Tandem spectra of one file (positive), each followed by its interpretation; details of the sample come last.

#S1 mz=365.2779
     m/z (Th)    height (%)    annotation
       95.086             2
      126.053            39  C4H9NNaO2+
      171.098             2
      240.233            30   C15H30NO+
      262.215            41 C15H29NNaO+
      273.187             2
      293.145             2
      307.272            56 C17H36N2NaO+ (loss of C2H2O2)
      307.308             3
      365.277           100   precursor
Assignment: Lauramidopropyl betaine, CCCCCCCCCCCC(=O)NCCC[N+](C)(C)CC(=O)[O-] or a close isomer (C19H38N2O3, [M+Na]+). Likely class: Carboxylic acids and derivatives. (p = 0.94). Eluted at 251 s.
Structure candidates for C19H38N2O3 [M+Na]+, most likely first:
  Lauramidopropyl betaine, CCCCCCCCCCCC(=O)NCCC[N+](C)(C)CC(=O)[O-] (0.94)
  not listed (0.06)

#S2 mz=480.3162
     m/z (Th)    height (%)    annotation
       75.027           100      C3H7S+
       92.053            20    C3H10NS+
       98.060             6     C5H8NO+
      174.095             5   C8H16NOS+
      199.149             6     C15H19+
      209.133            18     C16H17+
      225.164             7     C17H21+
      227.144            23    C16H19O+
      235.149            12     C18H19+
      253.159             9    C18H21O+
      270.186             6   C18H24NO+
      291.210             5
      317.227            35     C24H29+
      318.188             8  C19H28NOS+
      335.237            63    C24H31O+
      353.248            18   C24H33O2+
      378.280             6   C26H36NO+
      414.301             5 C26H40NO3+ (loss of CH6OS)
      426.283            33 C27H40NOS+ (loss of 3 H2O)
      444.294            56 C27H42NO2S+ (loss of 2 H2O)
      462.305            71 C27H44NO3S+ (loss of H2O)
      480.315            12   precursor
Assignment: Likely formula C27H45NO4S ([M+H]+, ion C27H46NO4S+). Likely class: Steroids and steroid derivatives. (p = 0.92). Eluted at 253 s.
Structure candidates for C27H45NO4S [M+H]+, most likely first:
  CSCCNC(=O)CCC(C)C1CCC2C3C(O)CC4CC(O)CCC4(C)C3CC(=O)C12C (in silico) (0.14)
  not listed (0.86)

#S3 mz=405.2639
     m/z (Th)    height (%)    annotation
       93.070            25       C7H9+
       95.086            33      C7H11+
      105.070            90       C8H9+
      107.086            29      C8H11+
      109.101            20      C8H13+
      119.086            24      C9H11+
      121.102            25      C9H13+
      133.101            34     C10H13+
      135.117            23     C10H15+
      145.101            37     C11H13+
      147.117            39     C11H15+
      159.117            28     C12H15+
      199.148            22     C15H19+
      263.202            20
      305.226            21     C23H29+
      323.237            36 C23H31O+ (loss of CH6O4)
      333.222            26 C24H29O+ (loss of H8O4)
      341.248            99 C23H33O2+ (loss of CH2O2 + H2O)
      351.232            68 C24H31O2+ (loss of 3 H2O)
      359.259            42
      369.243            78 C24H33O3+ (loss of 2 H2O)
      387.254           100 C24H35O4+ (loss of H2O)
Assignment: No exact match. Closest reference: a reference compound, CC(CCC(=O)O)C1CCC2C3C(=O)C(O)C4CC(O)CCC4(C)C3CCC12C ([M+H]+ 407.2792), shifted by -2.0157 (-H2). That gives C24H36O5 ([M+H]+). The scaffold is a hypothesis. Eluted at 255 s.

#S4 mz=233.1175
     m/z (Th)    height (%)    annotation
       91.054            45 C7H7+ benzyl/tropylium
      105.070             5 C8H9+ from *CCc1ccccc1
      109.065             3      C7H9O+
      111.044             5     C6H7O2+
      115.054             6       C9H7+
      117.070           100       C9H9+
      129.070            11      C10H9+
      141.070             5 C11H9+ (loss of C3H8O3)
      151.033             4
      155.086            35 C12H11+ (loss of C2H6O3)
      157.101             3 C12H13+ (loss of C2H4O3)
      159.081             8 C11H11O+ (loss of C3H6O2)
      173.096             4 C12H13O+ (loss of C2H4O2)
      183.081            10 C13H11O+ (loss of CH6O2)
      187.112            88 C13H15O+ (loss of CH2O2)
      197.096             3 C14H13O+ (loss of 2 H2O)
      201.091             2 C13H13O2+ (loss of CH4O)
      204.066             4
      215.107            20 C14H15O2+ (loss of H2O)
      233.118            30   precursor
Assignment: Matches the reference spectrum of Dihydrokavain. Formula C14H16O3, ion [M+H]+, structure COC1=CC(=O)OC(CCc2ccccc2)C1. Belongs to Kavalactones. Eluted at 261 s.

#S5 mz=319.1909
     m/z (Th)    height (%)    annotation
       93.070             6       C7H9+
       97.101             3
      107.086             3
      109.101             4
      121.101             3
      125.097             5     C8H13O+
      137.096             5     C9H13O+
      149.096            10    C10H13O+
      165.091           100   C10H13O2+
      175.112             4
      177.091            10   C11H13O2+
      189.091             9   C12H13O2+
      191.106             6   C12H15O2+
      203.107            24   C13H15O2+
      205.123             5   C13H17O2+
      255.175             5 C18H23O+ (loss of CH2O2 + H2O)
      273.152             6
      273.182             5
      283.170            25 C19H23O2+ (loss of 2 H2O)
      291.159             3
      301.181            29 C19H25O3+ (loss of H2O)
      319.192            13   precursor
Assignment: The ion is C19H27O4+. (p = 1.00). Eluted at 262 s.

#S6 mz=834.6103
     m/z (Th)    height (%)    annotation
      145.101             3
      159.117             4
      161.133             2
      213.165             4     C16H21+
      231.175             2
      245.154             4   C16H21O2+
      247.169             3
      259.170             3
      261.186             3
      319.242             5     C24H31+
      337.253             7    C24H33O+
      355.264            94   C24H35O2+
      373.274           100   C24H37O3+
      391.285             6   C24H39O4+
      426.321            12  C24H44NO5+
Assignment: The ion is C48H84NO10+. (p = 0.95). Eluted at 264 s.

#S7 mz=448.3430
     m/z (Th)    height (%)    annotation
       81.070             7       C6H9+
       95.086             6      C7H11+
       99.080             6     C6H11O+
      107.086             8      C8H11+
      109.101            11      C8H13+
      119.086            10      C9H11+
      133.065            16      C9H9O+
      133.101             9     C10H13+
      134.068             7
      147.117             8     C11H15+
      159.117             9     C12H15+
      185.132             7     C14H17+
      229.160            15    C16H21O+
      243.174             8    C17H23O+
      257.192             6
      269.190             8
      271.205             7    C19H27O+
      303.233             8   C20H31O2+
      367.298             6
      377.286            10 C27H37O+ (loss of H9NO3)
      395.295            50 C27H39O2+ (loss of 2 H2O + NH3)
      413.306           100 C27H41O3+ (loss of H2O + NH3)
Assignment: The ion is C27H46NO4+. Likely class: Steroids and steroid derivatives. (p = 0.98). Eluted at 266 s.

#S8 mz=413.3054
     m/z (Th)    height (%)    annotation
       81.070            26       C6H9+
       93.070            19       C7H9+
       95.086            21      C7H11+
       97.101            24      C7H13+
      105.070            22       C8H9+
      107.086            23      C8H11+
      109.101            23      C8H13+
      119.086            18      C9H11+
      121.101            19      C9H13+
      133.101            25     C10H13+
      145.102            21     C11H13+
      147.117            18     C11H15+
      157.102            19     C12H13+
      159.117            26     C12H15+
      161.132            19     C12H17+
      187.149            20     C14H19+
      229.159            28    C16H21O+
      243.175            18    C17H23O+
      269.191            22    C19H25O+
      303.232            34   C20H31O2+
      395.295            91 C27H39O2+ (loss of H2O)
      413.305           100   precursor
Assignment: The ion is C27H41O3+. Likely class: Steroids and steroid derivatives. (p = 1.00) Co-elutes with S7, which gives this ion as a fragment: possibly formed in the source. Eluted at 266 s.

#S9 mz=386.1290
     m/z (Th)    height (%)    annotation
       92.050             1      C6H6N+
      106.065             4      C7H8N+
      108.045             6     C6H6NO+
      125.058             1
      156.012             7   C6H6NO2S+
      202.098             2  C11H12N3O+
      214.085             1
      215.093             2  C11H11N4O+
      229.109            46  C12H13N4O+
      230.117            16 C12H14N4O+•
      231.102             1
      231.125            26  C12H15N4O+
      245.103             2
      293.071             4 C12H13N4O3S+ (loss of C6H7N)
      305.128             2
      311.081             3
      320.151             5
      386.129           100   precursor
Assignment: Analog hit: Sulfapyrazole | Cc1cc(NS(=O)(=O)c2ccc(N)cc2)n(-c2ccccc2)n1 | [M+H]+ | delta +57.0215 | +C2H3NO. Ion C18H20N5O3S+, neutral C18H19N5O3S. The scaffold is a hypothesis. Eluted at 282 s.

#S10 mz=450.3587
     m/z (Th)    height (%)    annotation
       81.070             6       C6H9+
       95.086             8      C7H11+
      107.086             5      C8H11+
      109.101             7      C8H13+
      119.086             5      C9H11+
      121.102             5      C9H13+
      126.022            27
      133.101             5     C10H13+
      135.117             6     C10H15+
      145.101             5     C11H13+
      147.117             5     C11H15+
      159.117             7     C12H15+
      161.133             5     C12H17+
      199.149             4     C15H19+
      213.164            12     C16H21+
      215.180             6     C16H23+
      227.180             7     C17H23+
      241.196             8     C18H25+
      255.211             5
      325.181             6
      397.311           100 C27H41O2+ (loss of 2 H2O + NH3)
      415.322            49 C27H43O3+ (loss of H2O + NH3)
Assignment: Likely formula C27H44O4 ([M+NH4]+, ion C27H48NO4+). Likely class: Steroids and steroid derivatives. (p = 0.94). Eluted at 283 s.

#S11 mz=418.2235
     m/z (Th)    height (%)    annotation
      130.065            16
      171.080            15    C12H11O+
      197.097            27    C14H13O+
      209.097            25    C15H13O+
      211.112            23    C15H15O+
      221.097            14    C16H13O+
      223.113            19    C16H15O+
      225.128            14    C16H17O+
      267.102            12
      277.159             7    C20H21O+
      289.155            13
      301.159            28    C22H21O+
      303.176            18    C22H23O+
      319.169            35 C22H23O2+ (loss of CH9NO4)
      321.184            23 C22H25O2+ (loss of CH7NO4)
      329.155            23 C23H21O2+ (loss of H11NO4)
      332.142            13  C22H20O3+•
      337.180            84 C22H25O3+ (loss of CH7NO3)
      339.197            36 C22H27O3+ (loss of CH5NO3)
      347.165            94 C23H23O3+ (loss of H9NO3)
      365.175           100 C23H25O4+ (loss of 2 H2O + NH3)
      383.189             9
Assignment: Likely formula C23H28O6 ([M+NH4]+, ion C23H32NO6+). (p = 0.94). Eluted at 284 s.

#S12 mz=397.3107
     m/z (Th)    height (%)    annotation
       81.070            47       C6H9+
       93.070            16       C7H9+
       95.086            30      C7H11+
      105.070            23       C8H9+
      107.086            17      C8H11+
      109.101            12      C8H13+
      119.086            20      C9H11+
      121.101            13      C9H13+
      131.086            17     C10H11+
      133.102            27     C10H13+
      135.117            10     C10H15+
      142.938            31
      145.101            54     C11H13+
      147.117            34     C11H15+
      157.102            16     C12H13+
      159.117            69     C12H15+
      161.133            22     C12H17+
      173.133            20     C13H17+
      175.148            10     C13H19+
      199.149            17     C15H19+
      213.164            17     C16H21+
      397.311           100   precursor
Assignment: The ion is C27H41O2+. Likely class: Steroids and steroid derivatives. (p = 1.00). Eluted at 298 s.
Structure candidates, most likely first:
  3beta,7alpha-Dihydroxy-5-cholestenoate, CC(CCCC(C)C1CCC2C3C(O)C=C4CC(O)CCC4(C)C3CCC12C)C(=O)O as [M+H-2H2O]+ (0.22)
  CC(CCCC(C)C1CCC2C3C=CC4=CC(O)CCC4(C)C3CCC12C)C(=O)O as [M+H-H2O]+ (0.04)
  3beta,4beta-dihydroxycholest-5-en-26-oate, CC(CCCC(C)C1CCC2C3CC=C4C(O)C(O)CCC4(C)C3CCC12C)C(=O)O as [M+H-2H2O]+ (0.04)
  not listed (0.70)

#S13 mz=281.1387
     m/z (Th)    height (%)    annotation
       81.034             5      C5H5O+
       83.049            11      C5H7O+
       85.029            12     C4H5O2+
       91.039             6     C3H7O3+
       91.055             4
      107.086            50      C8H11+
      111.044             8     C6H7O2+
      119.086            10      C9H11+
      129.055            10     C6H9O3+
      135.081           100     C9H11O+
      147.066             9    C6H11O4+
      162.814             2
      185.035             2
      188.107             2
      216.951             4
      225.102             6
      234.963             3
      239.118             5
Assignment: The ion is C15H21O5+. (p = 0.99). Eluted at 308 s.
Structure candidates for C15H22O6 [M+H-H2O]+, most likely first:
  Cc1ccc(C2OC(CO)C(O)C(C(O)CO)O2)cc1C (0.09)
  Cc1ccc(C2OCC(O)C(C(O)C(O)CO)O2)c(C)c1 (0.05)
  not listed (0.86)

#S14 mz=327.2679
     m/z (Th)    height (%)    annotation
       81.070             5       C6H9+
       91.055             6       C7H7+
       95.086             5      C7H11+
       98.984             6
      105.070             9       C8H9+
      107.086            10      C8H11+
      109.101             6      C8H13+
      119.086             5      C9H11+
      135.118             7     C10H15+
      145.100             6
      147.117            20     C11H15+
      149.132            15     C11H17+
      159.117             7     C12H15+
      161.133            40     C12H17+
      163.148             6     C12H19+
      199.148            11     C15H19+
      201.163            22     C15H21+
      213.163             8     C16H21+
      215.180            55     C16H23+
      227.181             6     C17H23+
      309.258            76 C23H33+ (loss of H2O)
      327.269           100   precursor
Assignment: The ion is C23H35O+. Likely class: Steroids and steroid derivatives. (p = 1.00). Eluted at 309 s.

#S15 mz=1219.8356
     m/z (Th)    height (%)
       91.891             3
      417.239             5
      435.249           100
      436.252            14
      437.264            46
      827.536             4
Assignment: Unknown. Eluted at 332 s.

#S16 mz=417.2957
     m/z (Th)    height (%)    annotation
       81.070             3
       83.086             5      C6H11+
       88.040             5    C3H6NO2+
       95.086             3
       97.101             6      C7H13+
      106.050            46    C3H8NO3+
      116.034            14    C4H6NO3+
      119.086            11      C9H11+
      120.089             7
      121.101             3
      123.117             2
      134.068             3
      135.117             3
      145.061           100   C5H9N2O3+
      163.072            10  C5H11N2O4+
      187.071             5  C7H11N2O4+
      237.222            23    C16H29O+
      266.249            14   C17H32NO+
      284.259            15  C17H34NO2+
      312.253            34  C18H34NO3+
      381.276            17 C21H37N2O4+ (loss of 2 H2O)
      399.285            30 C21H39N2O5+ (loss of H2O)
Assignment: Likely formula C21H40N2O6 ([M+H]+, ion C21H41N2O6+). Likely class: Carboxylic acids and derivatives. (p = 0.97). Eluted at 335 s.
Structure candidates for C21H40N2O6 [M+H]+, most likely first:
  CCCCCCCCCCCCCC(O)CC(=O)NCC(=O)NC(CO)C(=O)O (in silico) (0.15)
  CC(C)CCCCCCCCCCC(O)CC(=O)NCC(=O)NC(CO)C(=O)O (in silico) (0.06)
  not listed (0.79)

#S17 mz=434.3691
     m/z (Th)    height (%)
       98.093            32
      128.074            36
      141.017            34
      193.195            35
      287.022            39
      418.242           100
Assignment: No confident match or formula. Eluted at 335 s.

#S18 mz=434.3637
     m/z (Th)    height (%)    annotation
       81.070            15       C6H9+
       95.085            19      C7H11+
      109.101             9      C8H13+
      119.086             9      C9H11+
      121.101             8      C9H13+
      133.101             6     C10H13+
      135.117            10     C10H15+
      147.117            10     C11H15+
      149.132             8     C11H17+
      161.133            10     C12H17+
      175.148            15     C13H19+
      189.164            14     C14H21+
      201.164            10     C15H21+
      203.180             8     C15H23+
      215.180            11     C16H23+
      223.169             8   C14H23O2+
      229.196             9     C17H25+
      237.185             6   C15H25O2+
      243.212            11     C18H27+
      257.227             7     C19H29+
      381.317             7 C27H41O+ (loss of 2 H2O + NH3)
      399.326           100 C27H43O2+ (loss of H2O + NH3)
Assignment: The ion is C27H48NO3+. Likely class: Steroids and steroid derivatives. (p = 1.00). Eluted at 342 s.
Structure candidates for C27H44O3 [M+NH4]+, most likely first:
  3-hydroxy-5-cholestenoic acid, CC(CCCC(C)C1CCC2C3CC=C4CC(O)CCC4(C)C3CCC12C)C(=O)O (0.30)
  not listed (0.70)

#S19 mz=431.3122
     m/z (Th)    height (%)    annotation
       81.070             4       C6H9+
       88.039             5    C3H6NO2+
       90.977             9
       95.086             4
       97.101             6      C7H13+
      106.050            48    C3H8NO3+
      116.034            16    C4H6NO3+
      121.102             3
      135.117             3
      145.061           100   C5H9N2O3+
      158.964             8
      163.071             9  C5H11N2O4+
      187.071             4  C7H11N2O4+
      226.952             5
      233.227             4     C17H29+
      251.237             4    C17H31O+
      280.264            24   C18H34NO+
      298.274            27  C18H36NO2+
      326.269            37  C19H36NO3+
      363.192             7
      395.292            17 C22H39N2O4+ (loss of 2 H2O)
      413.302            33 C22H41N2O5+ (loss of H2O)
Assignment: Likely formula C22H42N2O6 ([M+H]+, ion C22H43N2O6+). Likely class: Carboxylic acids and derivatives. (p = 0.99). Eluted at 356 s.
Structure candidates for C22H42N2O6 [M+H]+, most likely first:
  N-3-hydroxy-13-methyl-hexadecanoyl glycyl-serine, CC(C)CCCCCCCCCCCC(O)CC(=O)NCC(=O)NC(CO)C(=O)O (0.30)
  CCCCCCCCCCCCCCC(O)CC(=O)NCC(=O)NC(CO)C(=O)O (in silico) (0.03)
  CCCC(C)CCCCCCCCCC(O)CC(=O)NCC(=O)NC(CO)C(=O)O (0.03)
  not listed (0.64)

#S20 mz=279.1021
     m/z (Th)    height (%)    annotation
       80.948             6
       90.977             4
      145.028             3
      149.024             3
      167.086            53     C13H11+
      177.070             6      C14H9+
      178.077             7
      179.086             7     C14H11+
      195.081            43 C14H11O+ (loss of C4H4O2)
      205.063             5
      223.076           100 C15H11O2+ (loss of C3H4O)
      233.060            19 C16H9O2+ (loss of C2H6O)
      251.071            57 C16H11O3+ (loss of C2H4)
Assignment: The ion is C18H15O3+. (p = 1.00). Eluted at 362 s.

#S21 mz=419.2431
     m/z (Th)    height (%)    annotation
       81.070             8       C6H9+
       93.070             6       C7H9+
       95.086            11      C7H11+
      107.086             7      C8H11+
      109.101             6      C8H13+
      123.117             7      C9H15+
      151.075             5    C9H11O2+
      151.112             5    C10H15O+
      169.087             6
      181.086             4
      195.102             6   C11H15O3+
      197.081           100   C10H13O4+
      219.101             7   C13H15O3+
      223.096             4   C12H15O4+
      231.102            10   C14H15O3+
      235.097             5   C13H15O4+
      237.112             8   C13H17O4+
      251.129             4   C14H19O4+
      263.128             4
      275.128             4   C16H19O4+
      401.233             7 C24H33O5+ (loss of H2O)
      419.242             5   precursor
Assignment: The ion is C24H35O6+. Likely class: Prenol lipids. (p = 0.99). Eluted at 392 s.

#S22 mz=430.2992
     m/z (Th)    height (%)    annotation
       75.027            21      C3H7S+
       90.977             4
      102.055             3
      131.016             2
      149.027            21    C5H9O3S+
      149.096            10    C10H13O+
      150.100             4
      158.964             4
      166.053           100  C5H12NO3S+
      226.951             6
      282.040             3
      320.295            14   C21H38NO+
      366.301            94 C22H40NO3+ (loss of CH4OS)
      430.298            27   precursor
Assignment: Likely formula C23H43NO4S ([M+H]+, ion C23H44NO4S+). Likely class: Carboxylic acids and derivatives. (p = 0.95). Eluted at 405 s.

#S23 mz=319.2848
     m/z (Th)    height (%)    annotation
       85.101            17      C6H13+
       89.060           100
       91.094             3
       97.096             4
       97.102             4      C7H13+
      126.858             3
      133.086            18
      151.097            31    C6H15O4+
      245.005             4
Assignment: Tentative: Triethylene Glycol Monododecyl Ether (C18H38O4, [M+H]+), CCCCCCCCCCCCOCCOCCOCCO, or a close isomer. Chain, branch and double-bond positions are not determined. Eluted at 419 s.

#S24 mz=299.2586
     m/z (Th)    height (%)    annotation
       79.055            17       C6H7+
       81.070           100       C6H9+
       83.086            71      C6H11+
       95.086            62      C7H11+
       97.101            66      C7H13+
      107.086            25      C8H11+
      109.101            43      C8H13+
      111.117            32      C8H15+
      119.086            17      C9H11+
      121.102            22      C9H13+
      123.117            50      C9H15+
      133.101            24     C10H13+
      141.127            67     C9H17O+
      147.117            17     C11H15+
      161.133            23     C12H17+
      175.148            16
      184.890            24
      245.227            38 C18H29+ (loss of 3 H2O)
      253.253            18 C17H33O+ (loss of CH2O2)
      263.238            30 C18H31O+ (loss of 2 H2O)
      281.248            15 C18H33O2+ (loss of H2O)
      299.260            37   precursor
Assignment: The ion is C18H35O3+. (p = 1.00). Eluted at 421 s.

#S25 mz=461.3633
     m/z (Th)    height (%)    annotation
       81.070            12       C6H9+
       83.086             2
       95.086            10      C7H11+
       97.101             2
      109.101             9      C8H13+
      123.117             5      C9H15+
      137.096             4     C9H13O+
      137.133             3
      149.096             8    C10H13O+
      163.112             6    C11H15O+
      165.091           100   C10H13O2+
      175.112             4    C12H15O+
      177.091             6   C11H13O2+
      191.107             5   C12H15O2+
      203.107             2
      205.123            11   C13H17O2+
      219.139             3
      321.241             3
      343.222             3
      425.343             2
      443.353             9 C29H47O3+ (loss of H2O)
Assignment: The ion is C29H49O4+. Likely class: Prenol lipids. (p = 1.00). Eluted at 423 s.

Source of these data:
Sample origin: Mus musculus
MS platform: Q Exactive
Study design: Fecal metabolomics of mice in four groups combining bile salt hydrolase status (BSH+ or BSH-) with air or intermittent hypoxia exposure. The study asks how hypoxia and bile salt hydrolase activity change the fecal bile acid and metabolite profile.
Material: feces
Title: IHCair BSH mouse fecal QE
